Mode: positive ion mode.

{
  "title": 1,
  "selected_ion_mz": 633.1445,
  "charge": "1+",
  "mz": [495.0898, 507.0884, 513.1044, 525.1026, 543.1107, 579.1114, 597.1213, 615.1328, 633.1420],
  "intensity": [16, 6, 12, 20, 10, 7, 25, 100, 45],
  "ann": ["C23H20NaO11+ loss of C4H10O5", "", "C25H21O12+ loss of C2H9NaO4", "", "C24H24NaO13+ loss of C3H6O3", "", "", "C27H28NaO15+ loss of H2O", "C27H30NaO16+ (precursor)"]
}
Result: Luteolin 6-C-glucoside 8-C-arabinoside, O=c1cc(-c2ccc(O)c(O)c2)oc2c(C3OC(CO)C(O)C(O)C3O)c(O)c(C3OC(CO)C(O)C(O)C3O)c(O)c12 or a close isomer (C27H30O16, [M+Na]+). Observed at 3.6 min.
Candidates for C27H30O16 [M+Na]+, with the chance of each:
- Luteolin 6-C-glucoside 8-C-arabinoside, O=c1cc(-c2ccc(O)c(O)c2)oc2c(C3OC(CO)C(O)C(O)C3O)c(O)c(C3OC(CO)C(O)C(O)C3O)c(O)c12, p=0.29
- not listed, p=0.71

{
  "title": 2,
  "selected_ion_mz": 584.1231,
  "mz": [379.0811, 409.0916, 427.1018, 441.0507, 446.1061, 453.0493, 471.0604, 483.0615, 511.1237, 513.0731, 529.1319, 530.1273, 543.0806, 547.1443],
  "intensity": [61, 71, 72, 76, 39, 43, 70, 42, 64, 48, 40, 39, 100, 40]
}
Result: No confident match or formula. Observed at 3.6 min.

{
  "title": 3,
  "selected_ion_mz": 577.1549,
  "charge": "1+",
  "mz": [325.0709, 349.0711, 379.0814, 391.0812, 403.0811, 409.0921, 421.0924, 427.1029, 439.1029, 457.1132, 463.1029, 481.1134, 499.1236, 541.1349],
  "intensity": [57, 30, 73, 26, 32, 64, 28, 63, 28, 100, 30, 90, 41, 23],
  "ann": ["C18H13O6+", "C20H13O6+", "C21H15O7+ loss of C6H14O7", "", "", "C22H17O8+ loss of C5H12O6", "", "C22H19O9+ loss of C5H10O5", "C23H19O9+ loss of C4H10O5", "C23H21O10+ loss of C4H8O4", "C25H19O9+ loss of C2H10O5", "C25H21O10+ loss of C2H8O4", "C25H23O11+ loss of C2H6O3", "C27H25O12+ loss of 2 H2O"]
}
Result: Composition C27H29O14+; not identified further. Observed at 3.7 min.
Candidates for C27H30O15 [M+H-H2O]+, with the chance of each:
- Vicenin 2, O=c1cc(-c2ccc(O)cc2)oc2c(C3OC(CO)C(O)C(O)C3O)c(O)c(C3OC(CO)C(O)C(O)C3O)c(O)c12, p=0.20
- O=c1c(-c2ccc(O)cc2)coc2c(C3OC(CO)C(O)C(O)C3O)c(O)c(C3OC(CO)C(O)C(O)C3O)c(O)c12, p=0.06
- not listed, p=0.74

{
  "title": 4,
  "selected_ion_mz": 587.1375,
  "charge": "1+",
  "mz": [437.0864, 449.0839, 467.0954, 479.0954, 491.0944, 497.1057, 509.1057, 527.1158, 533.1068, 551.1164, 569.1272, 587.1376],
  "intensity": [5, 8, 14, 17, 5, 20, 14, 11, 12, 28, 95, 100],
  "ann": ["", "C22H18NaO9+ loss of C4H10O5", "C22H20NaO10+ loss of C4H8O4", "C23H20NaO10+ loss of C3H8O4", "", "C23H22NaO11+ loss of C3H6O3", "C24H22NaO11+ loss of C2H6O3", "C24H24NaO12+ loss of C2H4O2", "", "", "C26H26NaO13+ loss of H2O", "C26H28NaO14+ (precursor)"]
}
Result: [M+Na]+ of C26H28O14. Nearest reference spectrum Schaftoside, O=c1cc(-c2ccc(O)cc2)oc2c(C3OCC(O)C(O)C3O)c(O)c(C3OC(CO)C(O)C(O)C3O)c(O)c12; the fit is partial, so an isomer is as likely. Could also be Isoschaftoside (O=c1cc(-c2ccc(O)cc2)oc2c(C3OC(CO)C(O)C(O)C3O)c(O)c(C3OCC(O)C(O)C3O)c(O)c12). Observed at 3.7 min.

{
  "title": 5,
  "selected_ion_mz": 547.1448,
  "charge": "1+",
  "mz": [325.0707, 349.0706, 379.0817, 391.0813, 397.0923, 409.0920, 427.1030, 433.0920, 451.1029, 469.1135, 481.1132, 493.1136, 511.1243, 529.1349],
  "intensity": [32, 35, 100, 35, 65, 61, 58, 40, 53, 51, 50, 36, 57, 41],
  "ann": ["C18H13O6+", "C20H13O6+ loss of C6H14O7", "C21H15O7+ loss of C5H12O6", "", "C21H17O8+ loss of C5H10O5", "C22H17O8+ loss of C4H10O5", "C22H19O9+ loss of C4H8O4", "C24H17O8+ loss of C2H10O5", "C24H19O9+ loss of C2H8O4", "C24H21O10+ loss of C2H6O3", "C25H21O10+ loss of CH6O3", "C26H21O10+ loss of 3 H2O", "C26H23O11+ loss of 2 H2O", "C26H25O12+ loss of H2O"]
}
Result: Composition C26H27O13+; not identified further. Observed at 3.8 min.

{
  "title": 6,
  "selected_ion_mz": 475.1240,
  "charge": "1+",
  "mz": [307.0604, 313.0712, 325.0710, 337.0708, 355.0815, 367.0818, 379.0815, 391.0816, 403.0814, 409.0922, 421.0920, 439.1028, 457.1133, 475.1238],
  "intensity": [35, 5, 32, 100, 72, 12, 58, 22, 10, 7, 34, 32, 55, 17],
  "ann": ["C18H11O5+ loss of C5H12O6", "C17H13O6+ loss of C6H10O5", "C18H13O6+ loss of C5H10O5", "C19H13O6+ loss of C4H10O5", "C19H15O7+ loss of C4H8O4", "C20H15O7+ loss of C3H8O4", "C21H15O7+ loss of C2H8O4", "C22H15O7+ loss of CH8O4", "C23H15O7+ loss of H8O4", "C22H17O8+ loss of CH6O3", "C23H17O8+ loss of 3 H2O", "C23H19O9+ loss of 2 H2O", "C23H21O10+ loss of H2O", "C23H23O11+ (precursor)"]
}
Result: Composition C23H23O11+; not identified further. Observed at 3.8 min.

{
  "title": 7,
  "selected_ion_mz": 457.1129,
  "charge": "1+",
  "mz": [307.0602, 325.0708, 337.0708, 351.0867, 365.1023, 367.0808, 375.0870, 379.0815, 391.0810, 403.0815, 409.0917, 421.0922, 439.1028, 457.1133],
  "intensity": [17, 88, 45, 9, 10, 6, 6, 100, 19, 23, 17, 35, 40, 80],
  "ann": ["C18H11O5+ loss of C5H10O5", "C18H13O6+ loss of C5H8O4", "C19H13O6+ loss of C4H8O4", "C20H15O6+ loss of C3H6O4", "C21H17O6+ loss of C2H4O4", "C20H15O7+ loss of C3H6O3", "C22H15O6+ loss of CH6O4", "C21H15O7+ loss of C2H6O3", "C22H15O7+ loss of CH6O3", "C23H15O7+ loss of 3 H2O", "C22H17O8+ loss of CH4O2", "C23H17O8+ loss of 2 H2O", "C23H19O9+ loss of H2O", "C23H21O10+ (precursor)"]
}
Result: Composition C23H21O10+; not identified further. Possibly formed in the source. Observed at 3.8 min.

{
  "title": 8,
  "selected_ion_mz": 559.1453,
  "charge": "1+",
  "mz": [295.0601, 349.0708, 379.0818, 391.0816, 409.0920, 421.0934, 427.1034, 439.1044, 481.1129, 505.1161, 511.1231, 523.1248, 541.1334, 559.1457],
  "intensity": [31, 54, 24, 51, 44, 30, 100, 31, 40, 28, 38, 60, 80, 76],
  "ann": ["C17H11O5+", "C20H13O6+", "C21H15O7+ loss of C6H12O6", "C22H15O7+ loss of C5H12O6", "C22H17O8+ loss of C5H10O5", "C23H17O8+ loss of C4H10O5", "C22H19O9+ loss of C5H8O4", "C23H19O9+ loss of C4H8O4", "C25H21O10+ loss of C2H6O3", "", "C26H23O11+ loss of CH4O2", "C27H23O11+ loss of 2 H2O", "C27H25O12+ loss of H2O", "C27H27O13+ (precursor)"]
}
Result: Composition C27H27O13+; not identified further. Observed at 3.8 min.

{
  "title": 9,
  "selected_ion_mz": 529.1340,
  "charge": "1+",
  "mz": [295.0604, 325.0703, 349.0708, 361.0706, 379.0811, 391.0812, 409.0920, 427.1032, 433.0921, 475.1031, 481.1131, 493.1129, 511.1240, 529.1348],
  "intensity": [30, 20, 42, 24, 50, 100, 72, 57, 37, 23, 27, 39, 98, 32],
  "ann": ["C17H11O5+", "C18H13O6+", "C20H13O6+ loss of C6H12O6", "C21H13O6+ loss of C5H12O6", "C21H15O7+ loss of C5H10O5", "C22H15O7+ loss of C4H10O5", "C22H17O8+ loss of C4H8O4", "C22H19O9+ loss of C4H6O3", "C24H17O8+ loss of C2H8O4", "C26H19O9+ loss of 3 H2O", "C25H21O10+ loss of CH4O2", "C26H21O10+ loss of 2 H2O", "C26H23O11+ loss of H2O", "C26H25O12+ (precursor)"]
}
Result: Composition C26H25O12+; not identified further. Observed at 4.0 min.

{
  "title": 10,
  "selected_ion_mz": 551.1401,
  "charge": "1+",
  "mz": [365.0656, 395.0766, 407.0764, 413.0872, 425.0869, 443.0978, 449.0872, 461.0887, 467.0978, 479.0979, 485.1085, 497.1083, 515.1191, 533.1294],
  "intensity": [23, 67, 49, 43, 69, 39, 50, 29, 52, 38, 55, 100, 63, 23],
  "ann": ["", "", "C22H15O8+ loss of C3H12O6", "C21H17O9+ loss of C4H10O5", "C22H17O9+ loss of C3H10O5", "C22H19O10+ loss of C3H8O4", "C24H17O9+ loss of CH10O5", "C25H17O9+ loss of H10O5", "C24H19O10+ loss of CH8O4", "C25H19O10+ loss of H8O4", "C24H21O11+ loss of CH6O3", "C25H21O11+ loss of 3 H2O", "C25H23O12+ loss of 2 H2O", "C25H25O13+ loss of H2O"]
}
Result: Likely formula C25H26O14 ([M+H]+, ion C25H27O14+). Observed at 4.0 min.
Candidates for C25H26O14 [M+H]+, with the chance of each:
- 6,8-Di-C-arabionopyranosylluteolin, O=c1cc(-c2ccc(O)c(O)c2)oc2c(C3OCC(O)C(O)C3O)c(O)c(C3OCC(O)C(O)C3O)c(O)c12, p=0.20
- not listed, p=0.80

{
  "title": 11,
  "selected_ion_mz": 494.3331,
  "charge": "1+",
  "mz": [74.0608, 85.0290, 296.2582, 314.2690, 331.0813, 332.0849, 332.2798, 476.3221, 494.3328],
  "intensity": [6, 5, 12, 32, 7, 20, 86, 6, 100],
  "ann": ["C3H8NO+", "C4H5O2+", "C18H34NO2+ loss of C6H14O7", "C18H36NO3+ loss of C6H12O6", "", "", "C18H38NO4+ loss of C6H10O5", "C24H46NO8+ loss of H2O", "C24H48NO9+ (precursor)"]
}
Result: Likely formula C24H47NO9 ([M+H]+, ion C24H48NO9+). Observed at 4.1 min.

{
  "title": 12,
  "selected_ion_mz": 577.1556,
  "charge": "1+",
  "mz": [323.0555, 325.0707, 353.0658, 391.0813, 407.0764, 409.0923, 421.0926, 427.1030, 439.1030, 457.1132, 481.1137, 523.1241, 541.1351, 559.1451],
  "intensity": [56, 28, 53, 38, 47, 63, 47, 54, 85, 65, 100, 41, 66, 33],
  "ann": ["C18H11O6+", "C18H13O6+", "C19H13O7+", "", "", "C22H17O8+ loss of C5H12O6", "", "C22H19O9+ loss of C5H10O5", "C23H19O9+ loss of C4H10O5", "C23H21O10+ loss of C4H8O4", "C25H21O10+ loss of C2H8O4", "C27H23O11+ loss of 3 H2O", "C27H25O12+ loss of 2 H2O", "C27H27O13+ loss of H2O"]
}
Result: Composition C27H29O14+; not identified further. Observed at 4.2 min.
Candidates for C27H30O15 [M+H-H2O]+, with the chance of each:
- Vicenin 2, O=c1cc(-c2ccc(O)cc2)oc2c(C3OC(CO)C(O)C(O)C3O)c(O)c(C3OC(CO)C(O)C(O)C3O)c(O)c12, p=0.20
- O=c1c(-c2ccc(O)cc2)coc2c(C3OC(CO)C(O)C(O)C3O)c(O)c(C3OC(CO)C(O)C(O)C3O)c(O)c12, p=0.06
- not listed, p=0.74

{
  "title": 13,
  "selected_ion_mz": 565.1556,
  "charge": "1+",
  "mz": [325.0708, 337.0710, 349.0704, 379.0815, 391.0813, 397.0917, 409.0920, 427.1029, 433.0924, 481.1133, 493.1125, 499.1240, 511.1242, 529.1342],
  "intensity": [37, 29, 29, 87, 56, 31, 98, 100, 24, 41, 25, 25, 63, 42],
  "ann": ["C18H13O6+", "C19H13O6+", "", "", "", "C21H17O8+ loss of C5H12O6", "", "C22H19O9+ loss of C4H10O5", "C24H17O8+ loss of C2H12O6", "C25H21O10+ loss of CH8O4", "C26H21O10+ loss of H8O4", "C25H23O11+ loss of CH6O3", "C26H23O11+ loss of 3 H2O", "C26H25O12+ loss of 2 H2O"]
}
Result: Isoschaftoside, C26H28O14, [M+H]+, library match (level 2). SMILES O=c1cc(-c2ccc(O)cc2)oc2c(C3OC(CO)C(O)C(O)C3O)c(O)c(C3OCC(O)C(O)C3O)c(O)c12 No standard was run, so an isomer is possible. Observed at 4.2 min.

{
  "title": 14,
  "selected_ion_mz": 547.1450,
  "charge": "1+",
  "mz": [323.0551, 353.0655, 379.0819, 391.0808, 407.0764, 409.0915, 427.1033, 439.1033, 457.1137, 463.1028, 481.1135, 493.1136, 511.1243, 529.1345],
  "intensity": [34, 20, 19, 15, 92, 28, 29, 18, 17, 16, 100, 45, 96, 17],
  "ann": ["C18H11O6+", "C19H13O7+ loss of C7H14O6", "C21H15O7+ loss of C5H12O6", "", "", "C22H17O8+ loss of C4H10O5", "C22H19O9+ loss of C4H8O4", "C23H19O9+ loss of C3H8O4", "C23H21O10+ loss of C3H6O3", "C25H19O9+ loss of CH8O4", "C25H21O10+ loss of CH6O3", "C26H21O10+ loss of 3 H2O", "C26H23O11+ loss of 2 H2O", "C26H25O12+ loss of H2O"]
}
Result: Likely formula C26H26O13 ([M+H]+, ion C26H27O13+). Observed at 4.4 min.
Candidates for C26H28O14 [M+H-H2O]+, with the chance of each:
- Schaftoside, O=c1cc(-c2ccc(O)cc2)oc2c(C3OCC(O)C(O)C3O)c(O)c(C3OC(CO)C(O)C(O)C3O)c(O)c12, p=0.09
- Isoschaftoside, O=c1cc(-c2ccc(O)cc2)oc2c(C3OC(CO)C(O)C(O)C3O)c(O)c(C3OCC(O)C(O)C3O)c(O)c12, p=0.04
- not listed, p=0.87

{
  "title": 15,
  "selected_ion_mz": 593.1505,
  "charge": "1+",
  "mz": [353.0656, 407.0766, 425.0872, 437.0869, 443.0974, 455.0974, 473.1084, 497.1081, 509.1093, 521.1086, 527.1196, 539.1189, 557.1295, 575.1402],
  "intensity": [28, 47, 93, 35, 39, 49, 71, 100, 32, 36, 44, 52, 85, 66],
  "ann": ["C19H13O7+", "", "C22H17O9+ loss of C5H12O6", "", "C22H19O10+ loss of C5H10O5", "C23H19O10+ loss of C4H10O5", "C23H21O11+ loss of C4H8O4", "C25H21O11+ loss of C2H8O4", "C26H21O11+ loss of CH8O4", "C27H21O11+ loss of H8O4", "C26H23O12+ loss of CH6O3", "C27H23O12+ loss of 3 H2O", "C27H25O13+ loss of 2 H2O", "C27H27O14+ loss of H2O"]
}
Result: Likely formula C27H28O15 ([M+H]+, ion C27H29O15+). Observed at 4.4 min.

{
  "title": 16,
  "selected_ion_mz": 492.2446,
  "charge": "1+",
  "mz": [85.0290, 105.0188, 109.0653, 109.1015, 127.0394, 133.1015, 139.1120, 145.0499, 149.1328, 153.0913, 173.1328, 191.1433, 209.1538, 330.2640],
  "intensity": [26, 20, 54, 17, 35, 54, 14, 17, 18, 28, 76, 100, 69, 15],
  "ann": ["C4H5O2+", "C3H5O4+", "C7H9O+", "C8H13+", "C6H7O3+", "C10H13+", "C9H15O+", "C6H9O4+", "C11H17+", "C9H13O2+", "C13H17+", "C13H19O+", "C13H21O2+", "C18H36NO4+ loss of C4H2O7"]
}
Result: Likely formula C22H34O11 ([M+NH4]+, ion C22H38NO11+). Observed at 4.5 min.

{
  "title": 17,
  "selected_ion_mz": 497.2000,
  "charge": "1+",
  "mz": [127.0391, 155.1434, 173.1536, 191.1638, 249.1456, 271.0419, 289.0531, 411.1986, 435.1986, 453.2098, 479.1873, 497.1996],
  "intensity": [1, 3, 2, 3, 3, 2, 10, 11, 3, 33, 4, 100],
  "ann": ["C6H7O3+", "C10H19O+", "C10H21O2+", "C10H23O3+", "C13H22NaO3+", "C9H12NaO8+", "C9H14NaO9+", "C19H32NaO8+ loss of C3H2O3", "C21H32NaO8+ loss of CH2O3", "C21H34NaO9+ loss of CO2", "", "C22H34NaO11+ (precursor)"]
}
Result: Likely formula C22H34O11 ([M+Na]+, ion C22H34NaO11+). Observed at 4.5 min.

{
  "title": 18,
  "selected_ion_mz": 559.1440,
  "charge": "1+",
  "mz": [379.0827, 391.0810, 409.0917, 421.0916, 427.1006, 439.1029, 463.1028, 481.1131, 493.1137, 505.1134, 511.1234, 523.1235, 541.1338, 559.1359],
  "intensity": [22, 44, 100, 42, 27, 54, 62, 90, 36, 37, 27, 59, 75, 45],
  "ann": ["C21H15O7+ loss of C6H12O6", "C22H15O7+ loss of C5H12O6", "C22H17O8+ loss of C5H10O5", "C23H17O8+ loss of C4H10O5", "", "C23H19O9+ loss of C4H8O4", "C25H19O9+ loss of C2H8O4", "C25H21O10+ loss of C2H6O3", "C26H21O10+ loss of CH6O3", "C27H21O10+ loss of 3 H2O", "C26H23O11+ loss of CH4O2", "C27H23O11+ loss of 2 H2O", "C27H25O12+ loss of H2O", ""]
}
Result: Composition C27H27O13+; not identified further. Observed at 4.6 min.

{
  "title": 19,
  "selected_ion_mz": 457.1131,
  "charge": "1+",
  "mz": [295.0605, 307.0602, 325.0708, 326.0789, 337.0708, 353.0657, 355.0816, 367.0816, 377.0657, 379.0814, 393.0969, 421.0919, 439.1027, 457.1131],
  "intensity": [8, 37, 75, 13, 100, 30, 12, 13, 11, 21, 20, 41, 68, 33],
  "ann": ["C17H11O5+ loss of C6H10O5", "C18H11O5+ loss of C5H10O5", "C18H13O6+ loss of C5H8O4", "C18H14O6+•", "C19H13O6+ loss of C4H8O4", "C19H13O7+ loss of C4H8O3", "C19H15O7+ loss of C4H6O3", "C20H15O7+ loss of C3H6O3", "C21H13O7+ loss of C2H8O3", "C21H15O7+ loss of C2H6O3", "C22H17O7+ loss of CH2O2 + H2O", "C23H17O8+ loss of 2 H2O", "C23H19O9+ loss of H2O", "C23H21O10+ (precursor)"]
}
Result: Composition C23H21O10+; not identified further. Possibly formed in the source. Observed at 4.7 min.

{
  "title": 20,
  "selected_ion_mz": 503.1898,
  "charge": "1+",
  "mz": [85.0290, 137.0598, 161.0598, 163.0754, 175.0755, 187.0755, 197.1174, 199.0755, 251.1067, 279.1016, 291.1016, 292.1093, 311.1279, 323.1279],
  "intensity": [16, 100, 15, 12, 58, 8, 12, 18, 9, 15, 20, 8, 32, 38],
  "ann": ["C4H5O2+", "C8H9O2+", "C10H9O2+", "C10H11O2+", "C11H11O2+", "C12H11O2+", "C11H17O3+", "C13H11O2+", "C17H15O2+", "C18H15O3+", "C19H15O3+", "", "C19H19O4+ loss of C7H12O6", "C20H19O4+ loss of C6H12O6"]
}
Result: Composition C26H31O10+; not identified further. Observed at 4.7 min.

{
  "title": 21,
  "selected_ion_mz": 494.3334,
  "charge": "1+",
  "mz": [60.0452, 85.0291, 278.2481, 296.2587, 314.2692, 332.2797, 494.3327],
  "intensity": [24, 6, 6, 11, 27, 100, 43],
  "ann": ["C2H6NO+", "C4H5O2+", "", "C18H34NO2+ loss of C6H14O7", "C18H36NO3+ loss of C6H12O6", "C18H38NO4+ loss of C6H10O5", "C24H48NO9+ (precursor)"]
}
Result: Likely formula C24H47NO9 ([M+H]+, ion C24H48NO9+). Observed at 4.8 min.

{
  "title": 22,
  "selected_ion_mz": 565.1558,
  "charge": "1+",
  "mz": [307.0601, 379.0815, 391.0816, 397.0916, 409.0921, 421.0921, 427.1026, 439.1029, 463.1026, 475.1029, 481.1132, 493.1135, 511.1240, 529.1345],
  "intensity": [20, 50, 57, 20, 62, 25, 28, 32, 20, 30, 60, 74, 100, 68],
  "ann": ["C18H11O5+", "", "", "C21H17O8+ loss of C5H12O6", "", "C23H17O8+ loss of C3H12O6", "C22H19O9+ loss of C4H10O5", "C23H19O9+ loss of C3H10O5", "C25H19O9+ loss of CH10O5", "C26H19O9+ loss of H10O5", "C25H21O10+ loss of CH8O4", "C26H21O10+ loss of H8O4", "C26H23O11+ loss of 3 H2O", "C26H25O12+ loss of 2 H2O"]
}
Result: Neutral formula C26H28O14 ([M+H]+); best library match Isoschaftoside, SMILES O=c1cc(-c2ccc(O)cc2)oc2c(C3OC(CO)C(O)C(O)C3O)c(O)c(C3OCC(O)C(O)C3O)c(O)c12. The isomer Schaftoside (O=c1cc(-c2ccc(O)cc2)oc2c(C3OCC(O)C(O)C3O)c(O)c(C3OC(CO)C(O)C(O)C3O)c(O)c12) fits about as well. Observed at 4.8 min.

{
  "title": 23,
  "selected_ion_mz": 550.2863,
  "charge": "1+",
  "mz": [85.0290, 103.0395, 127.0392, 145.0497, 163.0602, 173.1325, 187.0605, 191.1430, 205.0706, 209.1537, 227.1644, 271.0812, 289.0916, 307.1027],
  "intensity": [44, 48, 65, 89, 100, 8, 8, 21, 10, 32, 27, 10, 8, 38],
  "ann": ["C4H5O2+", "C4H7O3+", "C6H7O3+", "C6H9O4+", "C6H11O5+", "C13H17+", "C8H11O5+", "C13H19O+", "C8H13O6+", "C13H21O2+", "C13H23O3+", "C12H15O7+", "C12H17O8+", "C12H19O9+"]
}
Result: Likely formula C25H40O12 ([M+NH4]+, ion C25H44NO12+). Observed at 4.8 min.

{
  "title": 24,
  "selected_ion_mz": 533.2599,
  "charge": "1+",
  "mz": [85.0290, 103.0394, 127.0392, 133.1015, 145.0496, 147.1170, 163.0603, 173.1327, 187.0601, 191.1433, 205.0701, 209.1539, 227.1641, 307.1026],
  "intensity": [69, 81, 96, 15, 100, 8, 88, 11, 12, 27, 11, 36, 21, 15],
  "ann": ["C4H5O2+", "C4H7O3+", "C6H7O3+", "C10H13+", "C6H9O4+", "C11H15+", "C6H11O5+", "C13H17+", "C8H11O5+", "C13H19O+", "C8H13O6+", "C13H21O2+", "C13H23O3+", "C12H19O9+"]
}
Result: Likely formula C25H40O12 ([M+H]+, ion C25H41O12+). Observed at 4.8 min.

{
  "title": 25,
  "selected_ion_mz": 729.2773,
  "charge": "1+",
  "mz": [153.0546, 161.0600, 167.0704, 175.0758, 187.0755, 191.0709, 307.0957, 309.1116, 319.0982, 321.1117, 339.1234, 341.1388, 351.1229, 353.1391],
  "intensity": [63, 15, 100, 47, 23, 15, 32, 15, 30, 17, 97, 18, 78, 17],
  "ann": ["C8H9O3+", "C10H9O2+", "C9H11O3+", "C11H11O2+", "C12H11O2+", "C11H11O3+", "", "C19H17O4+", "C20H15O4+", "C20H17O4+", "C20H19O5+", "C20H21O5+", "C21H19O5+", "C21H21O5+"]
}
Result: Composition C37H45O15+; not identified further. Observed at 4.9 min.

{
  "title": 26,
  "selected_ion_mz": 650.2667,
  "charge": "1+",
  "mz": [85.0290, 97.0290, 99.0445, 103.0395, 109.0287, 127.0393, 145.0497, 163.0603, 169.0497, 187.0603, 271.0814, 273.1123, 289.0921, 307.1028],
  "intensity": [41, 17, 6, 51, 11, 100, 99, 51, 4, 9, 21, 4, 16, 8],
  "ann": ["C4H5O2+", "C5H5O2+", "C5H7O2+", "C4H7O3+", "C6H5O2+", "C6H7O3+", "C6H9O4+", "C6H11O5+", "C8H9O4+", "C8H11O5+", "C12H15O7+", "C16H17O4+", "C12H17O8+", "C12H19O9+"]
}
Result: Likely formula C28H40O16 ([M+NH4]+, ion C28H44NO16+). Observed at 4.9 min.

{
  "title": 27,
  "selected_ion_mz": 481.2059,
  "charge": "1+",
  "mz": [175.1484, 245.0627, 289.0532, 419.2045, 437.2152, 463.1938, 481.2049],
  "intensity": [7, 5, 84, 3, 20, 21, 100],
  "ann": ["C13H19+", "C8H14NaO7+", "C9H14NaO9+ loss of C13H20O", "C21H32NaO7+ loss of CH2O3", "C21H34NaO8+ loss of CO2", "C22H32NaO9+ loss of H2O", "C22H34NaO10+ (precursor)"]
}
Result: Likely formula C22H34O10 ([M+Na]+, ion C22H34NaO10+). Observed at 4.9 min.
Candidates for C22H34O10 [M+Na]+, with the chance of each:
- CC1=CC(O)CC(C)(C)C1C=CC(C)OC1OC(COC(=O)CC(=O)O)C(O)C(O)C1O (in silico), p=0.10
- CC1=C(C=CC(C)O)C(C)(C)CC(OC2OC(COC(=O)CC(=O)O)C(O)C(O)C2O)C1 (in silico), p=0.04
- not listed, p=0.86

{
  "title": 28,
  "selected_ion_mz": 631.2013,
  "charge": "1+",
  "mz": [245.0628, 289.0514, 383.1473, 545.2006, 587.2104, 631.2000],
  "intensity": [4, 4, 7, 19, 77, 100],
  "ann": ["C8H14NaO7+", "", "C20H24NaO6+", "C26H34NaO11+ loss of C3H2O3", "C28H36NaO12+ loss of CO2", "C29H36NaO14+ (precursor)"]
}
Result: Likely formula C29H36O14 ([M+Na]+, ion C29H36NaO14+). Observed at 5.0 min.

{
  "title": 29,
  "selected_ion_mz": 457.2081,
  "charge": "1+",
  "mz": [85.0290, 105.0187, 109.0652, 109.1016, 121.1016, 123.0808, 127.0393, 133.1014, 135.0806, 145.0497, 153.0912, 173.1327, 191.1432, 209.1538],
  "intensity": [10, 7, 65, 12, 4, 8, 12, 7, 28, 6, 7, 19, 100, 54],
  "ann": ["C4H5O2+", "C3H5O4+", "C7H9O+", "C8H13+", "C9H13+", "C8H11O+", "C6H7O3+", "C10H13+", "C9H11O+", "C6H9O4+", "C9H13O2+", "C13H17+", "C13H19O+", "C13H21O2+"]
}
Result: Composition C22H33O10+; not identified further. Observed at 5.0 min.

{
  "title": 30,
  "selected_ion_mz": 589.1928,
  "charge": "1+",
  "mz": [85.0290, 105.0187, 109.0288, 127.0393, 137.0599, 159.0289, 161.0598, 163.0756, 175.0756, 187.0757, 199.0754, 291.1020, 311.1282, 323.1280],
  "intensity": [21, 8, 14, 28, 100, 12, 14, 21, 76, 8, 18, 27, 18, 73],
  "ann": ["C4H5O2+", "C3H5O4+", "C6H5O2+", "C6H7O3+", "C8H9O2+", "C6H7O5+", "C10H9O2+", "C10H11O2+", "C11H11O2+", "C12H11O2+", "C13H11O2+", "C19H15O3+", "C19H19O4+", "C20H19O4+"]
}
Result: Composition C29H33O13+; not identified further. Observed at 5.0 min.

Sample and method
Species: Mucuna pruriens
Mass spectrometer: Orbitrap Fusion
Setting: botanical garden, adult live plants
Material: leaf
Project: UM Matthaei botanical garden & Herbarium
